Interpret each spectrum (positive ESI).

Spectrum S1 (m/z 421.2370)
data = {120.971: 26, 141.090: (70, "C6H14NaO2+"), 146.985: (1000, "C4H4O4P+"), 203.031: 29, 203.051: 61, 221.059: 404, 321.150: 381, 321.277: 23, 322.153: 25, 421.241: 86}
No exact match. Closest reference: a known compound, CCCCOCCOP(=O)(OCCOCCCC)OCCOCCC(C)O ([M+Na]+ 437.2275), shifted by -15.9949 (-O). So [M+Na]+ of C18H39O7P. The scaffold is a hypothesis. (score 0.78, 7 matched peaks). Elutes at 5.9 min.

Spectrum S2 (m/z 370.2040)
data = {93.036: 25, 121.030: (101, "C7H5O2+"), 149.026: 1000, 150.030: 49, 211.066: 66, 212.072: (150, "C13H10NO2+"), 238.053: 235, 239.059: 47, 240.069: 128, 241.075: 23}
Ion formula C22H28NO4+; adduct and structure open. Class: Benzene and substituted derivatives. Elutes at 7.2 min.

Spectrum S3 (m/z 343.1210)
data = {133.069: 161, 153.021: 302, 281.082: (324, "C17H13O4+ (loss of C2H6O2)"), 282.091: (477, "C17H14O4+•"), 285.081: 483, 299.094: (445, "C17H15O5+ (loss of C2H4O)"), 309.078: (300, "C18H13O5+ (loss of CH6O)"), 313.073: (1000, "C17H13O6+ (loss of C2H6)"), 314.076: 145, 327.091: 228}
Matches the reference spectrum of Scutellarein tetramethyl ether. Formula C19H18O6, ion [M+H]+, structure COc1ccc(-c2cc(=O)c3c(OC)c(OC)c(OC)cc3o2)cc1. (Phenylpropanoids and polyketides > Flavonoids). Elutes at 2.7 min.

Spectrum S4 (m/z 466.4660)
data = {82.065: 181, 101.085: 92, 123.109: 92, 145.101: 176, 348.828: 149, 362.389: 106, 418.435: 337, 430.436: 88, 448.456: (1000, "C30H58NO+ (loss of H2O)"), 449.453: 172}
Ion formula C30H60NO2+; adduct and structure open. Elutes at 6.1 min.

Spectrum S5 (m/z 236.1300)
data = {82.054: 164, 83.064: 285, 91.056: (291, "C7H7+"), 93.048: 340, 103.058: 245, 104.059: 191, 110.073: 1000, 118.067: (457, "C8H8N+"), 119.074: (750, "C8H9N+•"), 120.083: 327}
Ion C13H18NO3+, likely [M+H]+ of C13H17NO3; structure open. Elutes at 1.4 min.

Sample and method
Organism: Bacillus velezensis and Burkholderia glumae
MS platform: Xevo G2 Q-Tof
Preparation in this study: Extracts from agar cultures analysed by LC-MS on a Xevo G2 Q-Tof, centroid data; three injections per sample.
Treatment: co-culture with B. glumae
Setting: co-culture zone, pathogen side
Study: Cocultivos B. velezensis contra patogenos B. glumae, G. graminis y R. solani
